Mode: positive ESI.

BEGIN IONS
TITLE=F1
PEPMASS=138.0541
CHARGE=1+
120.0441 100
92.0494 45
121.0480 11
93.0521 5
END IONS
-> The ion is C7H8NO2+. Confidence 1.00. Retention 2.1 min.
Annotated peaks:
- 92.0494 C6H6N+
- 120.0441 C7H6NO+

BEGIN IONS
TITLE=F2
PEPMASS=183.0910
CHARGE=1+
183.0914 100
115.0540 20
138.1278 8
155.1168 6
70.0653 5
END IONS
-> Ion C12H11N2+, likely [M+H]+ of C12H10N2; structure open. Confidence 0.92. Retention 3.6 min.
Annotated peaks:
- 115.0540 C9H7+
- 183.0914 C12H11N2+ precursor
Candidates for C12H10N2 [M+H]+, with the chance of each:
- Harman, Cc1nccc2c1[nH]c1ccccc12: 24%
- none of these: 76%

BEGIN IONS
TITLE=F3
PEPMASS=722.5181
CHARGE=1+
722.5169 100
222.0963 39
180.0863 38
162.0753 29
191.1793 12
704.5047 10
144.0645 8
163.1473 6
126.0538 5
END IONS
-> Ion C41H72NO9+, likely [M+H]+ of C41H71NO9; structure open. Confidence 0.80. Retention 13.5 min.
Annotated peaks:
- 126.0538 C6H8NO2+
- 144.0645 C6H10NO3+
- 162.0753 C6H12NO4+
- 163.1473 C12H19+
- 180.0863 C6H14NO5+
- 191.1793 C14H23+
- 222.0963 C8H16NO6+
- 704.5047 C41H70NO8+
- 722.5169 C41H72NO9+ precursor
Candidates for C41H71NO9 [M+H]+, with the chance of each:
- CC(CC(O)C(O)C(O)C(O)COC1C(N)C(O)C(O)C1(O)CO)C1CCC2(C)C1CCC1(C)C2CCC2C3(C)CCCC(C)(C)C3C=CC21C (in silico): 17%
- none of these: 83%

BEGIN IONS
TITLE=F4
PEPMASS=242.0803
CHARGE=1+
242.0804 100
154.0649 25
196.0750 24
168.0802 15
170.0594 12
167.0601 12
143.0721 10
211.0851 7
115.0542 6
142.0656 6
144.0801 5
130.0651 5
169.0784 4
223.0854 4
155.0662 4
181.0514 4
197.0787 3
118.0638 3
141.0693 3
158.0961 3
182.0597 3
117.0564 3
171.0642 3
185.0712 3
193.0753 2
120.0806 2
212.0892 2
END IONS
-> Ion C14H12NO3+, likely [M+H]+ of C14H11NO3; structure open. Confidence 0.85. Retention 6.6 min.
Annotated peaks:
- 115.0542 C9H7+
- 117.0564 C8H7N+•
- 118.0638 C8H8N+
- 130.0651 C9H8N+
- 141.0693 C11H9+
- 142.0656 C10H8N+
- 143.0721 C10H9N+•
- 144.0801 C10H10N+
- 154.0649 C11H8N+
- 158.0961 C11H12N+
- 168.0802 C12H10N+
- 170.0594 C11H8NO+
- 181.0514 C12H7NO+•
- 182.0597 C12H8NO+
- 196.0750 C13H10NO+
- 242.0804 C14H12NO3+ precursor

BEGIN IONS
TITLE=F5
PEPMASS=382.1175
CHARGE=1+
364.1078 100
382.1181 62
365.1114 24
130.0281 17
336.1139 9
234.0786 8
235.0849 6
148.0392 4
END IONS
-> Ion C23H16N3O3+, likely [M+H]+ of C23H15N3O3; structure open. Confidence 0.92. Retention 11.6 min.
Annotated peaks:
- 148.0392 C8H6NO2+
- 235.0849 C15H11N2O+
- 336.1139 C22H14N3O+
- 364.1078 C23H14N3O2+
- 382.1181 C23H16N3O3+ precursor

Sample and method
Sample origin: Burkholderia
Acquired on: impact
Sample: strain: Burkholderia multivorans CF-2; medium: LB; time: 24 h; extract: ethyl acetate
Title: Burkholderia trimethoprim LB
